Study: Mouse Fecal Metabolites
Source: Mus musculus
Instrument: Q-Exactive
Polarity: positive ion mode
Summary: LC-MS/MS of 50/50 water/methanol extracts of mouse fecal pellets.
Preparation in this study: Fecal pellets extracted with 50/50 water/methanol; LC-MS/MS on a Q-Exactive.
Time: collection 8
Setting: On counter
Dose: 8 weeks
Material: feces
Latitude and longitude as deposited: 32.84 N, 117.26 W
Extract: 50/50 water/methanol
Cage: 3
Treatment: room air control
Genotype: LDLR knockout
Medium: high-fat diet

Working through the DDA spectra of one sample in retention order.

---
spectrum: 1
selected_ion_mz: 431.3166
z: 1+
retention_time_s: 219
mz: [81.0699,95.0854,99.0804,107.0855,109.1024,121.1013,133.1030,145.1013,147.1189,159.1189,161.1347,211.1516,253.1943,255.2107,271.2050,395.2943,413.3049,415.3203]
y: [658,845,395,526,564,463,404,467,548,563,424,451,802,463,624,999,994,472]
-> Composition C27H43O4+; not identified further. Confidence 1.00.
Assigned peaks: 413.3049 C27H41O3+ (H2O lost); 395.2943 C27H39O2+ (2 H2O lost); 271.2050 C19H27O+; 255.2107 C19H27+; 253.1943 C19H25+; 145.1013 C11H13+; 121.1013 C9H13+; 107.0855 C8H11+; 99.0804 C6H11O+; 95.0854 C7H11+; 81.0699 C6H9+

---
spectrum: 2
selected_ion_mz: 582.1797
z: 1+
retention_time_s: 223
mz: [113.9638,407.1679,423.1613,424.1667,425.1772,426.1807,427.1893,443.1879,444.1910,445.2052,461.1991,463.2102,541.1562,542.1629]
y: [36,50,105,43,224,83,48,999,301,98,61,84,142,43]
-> Not annotated.

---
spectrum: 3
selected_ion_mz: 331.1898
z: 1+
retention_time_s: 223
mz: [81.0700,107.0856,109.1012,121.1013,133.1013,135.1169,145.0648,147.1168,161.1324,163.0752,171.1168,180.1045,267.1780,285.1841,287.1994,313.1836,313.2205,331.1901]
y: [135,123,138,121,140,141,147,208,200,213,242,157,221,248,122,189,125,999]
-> Composition C20H27O4+; not identified further. Confidence 0.99.
Assigned peaks: 331.1901 precursor; 287.1994 C19H27O2+ (CO2 lost); 285.1841 C19H25O2+ (CH2O2 lost); 171.1168 C13H15+; 163.0752 C10H11O2+; 161.1324 C12H17+; 147.1168 C11H15+; 145.0648 C10H9O+; 135.1169 C10H15+; 133.1013 C10H13+; 121.1013 C9H13+; 109.1012 C8H13+; 107.0856 C8H11+; 81.0700 C6H9+

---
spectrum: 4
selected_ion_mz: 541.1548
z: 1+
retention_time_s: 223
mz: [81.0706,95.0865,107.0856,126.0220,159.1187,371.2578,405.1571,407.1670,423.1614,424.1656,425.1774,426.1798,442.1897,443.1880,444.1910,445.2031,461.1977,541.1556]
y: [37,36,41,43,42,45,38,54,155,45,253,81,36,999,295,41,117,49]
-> Unknown.

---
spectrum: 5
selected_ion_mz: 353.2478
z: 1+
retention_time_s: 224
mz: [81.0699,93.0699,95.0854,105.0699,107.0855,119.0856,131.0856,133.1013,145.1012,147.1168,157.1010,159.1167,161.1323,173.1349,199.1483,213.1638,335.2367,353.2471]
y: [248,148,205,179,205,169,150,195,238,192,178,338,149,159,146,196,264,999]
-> Composition C24H33O2+; not identified further. May be an in-source fragment. Confidence 0.98.
Assigned peaks: 353.2471 precursor; 335.2367 C24H31O+ (H2O lost); 213.1638 C16H21+; 199.1483 C15H19+; 161.1323 C12H17+; 159.1167 C12H15+; 157.1010 C12H13+; 147.1168 C11H15+; 145.1012 C11H13+; 133.1013 C10H13+; 131.0856 C10H11+; 119.0856 C9H11+; 107.0855 C8H11+; 105.0699 C8H9+; 95.0854 C7H11+; 93.0699 C7H9+; 81.0699 C6H9+

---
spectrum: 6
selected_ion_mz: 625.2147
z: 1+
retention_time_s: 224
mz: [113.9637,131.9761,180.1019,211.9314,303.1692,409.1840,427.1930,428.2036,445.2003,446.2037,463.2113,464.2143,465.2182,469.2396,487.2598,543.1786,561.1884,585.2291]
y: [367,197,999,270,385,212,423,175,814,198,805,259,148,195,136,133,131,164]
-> No confident match or formula.

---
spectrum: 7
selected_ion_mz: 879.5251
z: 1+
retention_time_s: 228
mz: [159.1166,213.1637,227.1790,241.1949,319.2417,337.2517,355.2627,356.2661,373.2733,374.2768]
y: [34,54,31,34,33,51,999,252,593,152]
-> No confident match or formula.

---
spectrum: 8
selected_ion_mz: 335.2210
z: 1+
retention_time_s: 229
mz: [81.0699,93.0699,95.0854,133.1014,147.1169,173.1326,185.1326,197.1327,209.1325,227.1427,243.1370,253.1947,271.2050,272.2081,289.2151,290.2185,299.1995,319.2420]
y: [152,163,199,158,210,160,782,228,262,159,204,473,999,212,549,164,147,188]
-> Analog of 7beta,18-Dihydroxykaurenolide (C=C1CC23CC1CCC2C1(C)CCCC2(CO)C(=O)OC(C21)C3O); mass difference +2.0157, +H2. Ion C20H31O4+, neutral C20H30O4. The link is tentative.
Assigned peaks: 289.2151 C19H29O2+ (CH2O2 lost); 271.2050 C19H27O+ (CH2O2 + H2O lost); 253.1947 C19H25+ (CH6O4 lost); 185.1326 C14H17+; 173.1326 C13H17+; 147.1169 C11H15+; 133.1014 C10H13+; 95.0854 C7H11+; 93.0699 C7H9+; 81.0699 C6H9+

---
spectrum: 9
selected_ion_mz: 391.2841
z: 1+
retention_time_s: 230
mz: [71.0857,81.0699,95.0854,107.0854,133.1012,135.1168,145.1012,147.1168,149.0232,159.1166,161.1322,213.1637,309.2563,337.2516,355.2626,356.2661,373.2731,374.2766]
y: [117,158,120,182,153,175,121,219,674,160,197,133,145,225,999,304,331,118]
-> Composition C24H39O4+; not identified further. Confidence 1.00.
Assigned peaks: 373.2731 C24H37O3+ (H2O lost); 355.2626 C24H35O2+ (2 H2O lost); 337.2516 C24H33O+ (3 H2O lost); 309.2563 C23H33+ (CH6O4 lost); 213.1637 C16H21+; 161.1322 C12H17+; 159.1166 C12H15+; 149.0232 C8H5O3+; 147.1168 C11H15+; 145.1012 C11H13+; 135.1168 C10H15+; 133.1012 C10H13+; 107.0854 C8H11+; 95.0854 C7H11+; 81.0699 C6H9+; 71.0857 C5H11+

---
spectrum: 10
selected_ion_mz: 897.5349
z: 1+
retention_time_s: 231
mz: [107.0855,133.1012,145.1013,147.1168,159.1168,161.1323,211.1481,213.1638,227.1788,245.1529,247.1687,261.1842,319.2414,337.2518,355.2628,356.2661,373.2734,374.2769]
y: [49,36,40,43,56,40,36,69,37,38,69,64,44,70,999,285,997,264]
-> Not annotated.

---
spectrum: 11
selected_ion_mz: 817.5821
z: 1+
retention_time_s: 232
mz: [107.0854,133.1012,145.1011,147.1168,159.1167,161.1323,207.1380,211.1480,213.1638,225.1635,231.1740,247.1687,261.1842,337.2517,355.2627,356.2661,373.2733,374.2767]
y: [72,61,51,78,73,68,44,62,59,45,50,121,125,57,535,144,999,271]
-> Composition C48H81O10+; not identified further. Class: Steroids and steroid derivatives. Confidence 1.00.
Structure candidates for C24H40O5 [2M+H]+, most likely first: 0.30 cholic acid, CC(CCC(=O)O)C1CCC2C3C(O)CC4CC(O)CCC4(C)C3CC(O)C12C; 0.70 other
Assigned peaks: 373.2733 C24H37O3+; 355.2627 C24H35O2+; 337.2517 C24H33O+; 261.1842 C17H25O2+; 247.1687 C16H23O2+; 231.1740 C16H23O+; 225.1635 C17H21+; 213.1638 C16H21+; 211.1480 C16H19+; 207.1380 C13H19O2+; 161.1323 C12H17+; 159.1167 C12H15+; 147.1168 C11H15+; 145.1011 C11H13+; 133.1012 C10H13+; 107.0854 C8H11+

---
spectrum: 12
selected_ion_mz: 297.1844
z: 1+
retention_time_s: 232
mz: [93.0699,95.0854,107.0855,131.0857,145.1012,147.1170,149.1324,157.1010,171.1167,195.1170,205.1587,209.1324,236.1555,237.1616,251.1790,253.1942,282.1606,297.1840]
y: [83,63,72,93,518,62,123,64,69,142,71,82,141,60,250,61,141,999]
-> Composition C20H25O2+; not identified further. Confidence 1.00.
Assigned peaks: 297.1840 precursor; 282.1606 C19H22O2+•; 253.1942 C19H25+ (CO2 lost); 251.1790 C19H23+ (CH2O2 lost); 236.1555 C18H20+•; 209.1324 C16H17+ (C4H8O2 lost); 205.1587 C14H21O+ (C6H4O lost); 195.1170 C15H15+; 171.1167 C13H15+; 157.1010 C12H13+; 149.1324 C11H17+; 147.1170 C11H15+; 145.1012 C11H13+; 131.0857 C10H11+; 107.0855 C8H11+; 95.0854 C7H11+; 93.0699 C7H9+

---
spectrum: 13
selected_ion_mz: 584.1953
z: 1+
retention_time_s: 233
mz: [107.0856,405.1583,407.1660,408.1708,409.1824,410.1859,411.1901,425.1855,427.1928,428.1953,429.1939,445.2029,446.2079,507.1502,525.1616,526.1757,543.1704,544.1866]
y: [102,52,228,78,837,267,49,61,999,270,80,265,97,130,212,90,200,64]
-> Unknown.

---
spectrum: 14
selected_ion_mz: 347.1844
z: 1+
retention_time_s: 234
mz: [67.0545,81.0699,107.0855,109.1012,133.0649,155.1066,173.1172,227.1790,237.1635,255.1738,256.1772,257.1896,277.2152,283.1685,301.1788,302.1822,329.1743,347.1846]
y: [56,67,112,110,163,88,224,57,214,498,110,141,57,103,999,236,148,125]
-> Composition C20H27O5+; not identified further. Confidence 1.00.
Assigned peaks: 347.1846 precursor; 329.1743 C20H25O4+ (H2O lost); 301.1788 C19H25O3+ (CH2O2 lost); 283.1685 C19H23O2+ (CH2O2 + H2O lost); 257.1896 C18H25O+ (C2H2O4 lost); 255.1738 C18H23O+ (C2H4O4 lost); 237.1635 C18H21+; 227.1790 C17H23+; 173.1172 C9H17O3+; 155.1066 C9H15O2+; 133.0649 C9H9O+; 109.1012 C8H13+; 107.0855 C8H11+; 81.0699 C6H9+; 67.0545 C5H7+

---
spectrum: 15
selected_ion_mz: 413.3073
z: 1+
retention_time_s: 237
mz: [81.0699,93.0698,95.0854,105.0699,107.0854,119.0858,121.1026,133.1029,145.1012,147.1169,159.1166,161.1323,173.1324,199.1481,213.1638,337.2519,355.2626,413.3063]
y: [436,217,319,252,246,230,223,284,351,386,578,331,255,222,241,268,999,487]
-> Composition C27H41O3+; not identified further. Class: Steroids and steroid derivatives. Confidence 1.00.
Structure candidates for C27H44O5 [M+H-2H2O]+, most likely first: 0.12 CC(=CCCC(C)C1CCC2C3C(O)CC4CC(O)CCC4(C)C3CC(O)C12C)C(=O)O; 0.88 other
Assigned peaks: 413.3063 precursor; 355.2626 C24H35O2+ (C3H6O lost); 337.2519 C24H33O+ (C3H8O2 lost); 213.1638 C16H21+; 199.1481 C15H19+; 173.1324 C13H17+; 161.1323 C12H17+; 159.1166 C12H15+; 147.1169 C11H15+; 145.1012 C11H13+; 119.0858 C9H11+; 107.0854 C8H11+; 105.0699 C8H9+; 95.0854 C7H11+; 93.0698 C7H9+; 81.0699 C6H9+

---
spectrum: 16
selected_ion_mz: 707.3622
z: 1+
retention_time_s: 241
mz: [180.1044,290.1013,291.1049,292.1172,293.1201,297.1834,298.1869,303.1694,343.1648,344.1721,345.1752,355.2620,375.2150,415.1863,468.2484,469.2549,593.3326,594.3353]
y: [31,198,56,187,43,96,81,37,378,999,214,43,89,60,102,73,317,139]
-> No confident match or formula.

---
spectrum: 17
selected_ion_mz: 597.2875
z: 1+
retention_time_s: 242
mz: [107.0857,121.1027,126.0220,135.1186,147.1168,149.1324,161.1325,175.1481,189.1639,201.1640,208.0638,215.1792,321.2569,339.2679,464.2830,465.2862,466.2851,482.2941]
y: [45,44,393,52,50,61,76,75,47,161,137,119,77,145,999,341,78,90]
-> Taurochenodeoxycholic acid 3-sulfate, CC(CCC(=O)NCCS(=O)(=O)O)C1CCC2C3C(O)CC4CC(OS(=O)(=O)O)CCC4(C)C3CCC12C or a close isomer (C26H45NO9S2, [M+NH4]+). Confidence 0.91.
Structure candidates for C26H45NO9S2 [M+NH4]+, most likely first: 0.38 Taurochenodeoxycholic acid 3-sulfate, CC(CCC(=O)NCCS(=O)(=O)O)C1CCC2C3C(O)CC4CC(OS(=O)(=O)O)CCC4(C)C3CCC12C; 0.12 Taurochenodeoxycholic acid 7-sulfate, CC(CCC(=O)NCCS(=O)(=O)O)C1CCC2C3C(OS(=O)(=O)O)CC4CC(O)CCC4(C)C3CCC12C; 0.09 taurodeoxycholic acid 3-sulfate, CC(CCC(=O)NCCS(=O)(=O)O)C1CCC2C3CCC4CC(OS(=O)(=O)O)CCC4(C)C3CC(O)C12C; 0.41 other
Assigned peaks: 482.2941 C23H48NO5S2+; 464.2830 C22H42NO9+; 339.2679 C24H35O+; 215.1792 C16H23+; 208.0638 C7H14NO4S+; 201.1640 C15H21+; 189.1639 C14H21+; 175.1481 C13H19+; 161.1325 C12H17+; 149.1324 C11H17+; 147.1168 C11H15+; 126.0220 C2H8NO3S+; 107.0857 C8H11+

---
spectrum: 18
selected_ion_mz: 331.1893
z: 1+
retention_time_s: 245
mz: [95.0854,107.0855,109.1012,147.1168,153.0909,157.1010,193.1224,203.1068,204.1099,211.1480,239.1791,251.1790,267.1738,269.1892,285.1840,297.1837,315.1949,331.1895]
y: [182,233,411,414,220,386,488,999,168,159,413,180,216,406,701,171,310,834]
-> Composition C20H27O4+; not identified further. Confidence 1.00.
Assigned peaks: 331.1895 precursor; 285.1840 C19H25O2+ (CH2O2 lost); 269.1892 C19H25O+ (CH2O3 lost); 267.1738 C19H23O+ (CH2O2 + H2O lost); 251.1790 C19H23+ (CH4O4 lost); 239.1791 C18H23+ (C2H4O4 lost); 211.1480 C16H19+; 203.1068 C13H15O2+; 193.1224 C12H17O2+; 157.1010 C12H13+; 153.0909 C9H13O2+; 147.1168 C11H15+; 109.1012 C8H13+; 107.0855 C8H11+; 95.0854 C7H11+

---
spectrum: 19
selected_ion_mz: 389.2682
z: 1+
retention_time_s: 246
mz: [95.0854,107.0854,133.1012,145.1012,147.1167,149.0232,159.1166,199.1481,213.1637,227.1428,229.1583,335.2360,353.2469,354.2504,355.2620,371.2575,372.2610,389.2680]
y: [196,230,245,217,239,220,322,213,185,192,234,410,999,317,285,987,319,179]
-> Composition C24H37O4+; not identified further. May be an in-source fragment. Confidence 1.00.
Assigned peaks: 389.2680 precursor; 371.2575 C24H35O3+ (H2O lost); 353.2469 C24H33O2+ (2 H2O lost); 335.2360 C24H31O+ (3 H2O lost); 229.1583 C16H21O+; 227.1428 C16H19O+; 213.1637 C16H21+; 199.1481 C15H19+; 159.1166 C12H15+; 149.0232 C8H5O3+; 147.1167 C11H15+; 145.1012 C11H13+; 133.1012 C10H13+; 107.0854 C8H11+; 95.0854 C7H11+

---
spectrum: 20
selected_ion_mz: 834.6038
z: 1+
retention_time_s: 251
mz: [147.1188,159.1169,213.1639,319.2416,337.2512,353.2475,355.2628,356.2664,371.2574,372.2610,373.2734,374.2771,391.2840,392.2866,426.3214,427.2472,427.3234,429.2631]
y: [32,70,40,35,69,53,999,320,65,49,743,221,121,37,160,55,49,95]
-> Composition C48H84NO10+; not identified further. Confidence 0.95.
Assigned peaks: 429.2631 C26H37O5+; 427.2472 C26H35O5+; 426.3214 C24H44NO5+; 391.2840 C24H39O4+; 373.2734 C24H37O3+; 371.2574 C24H35O3+; 355.2628 C24H35O2+; 353.2475 C24H33O2+; 337.2512 C24H33O+; 159.1169 C12H15+
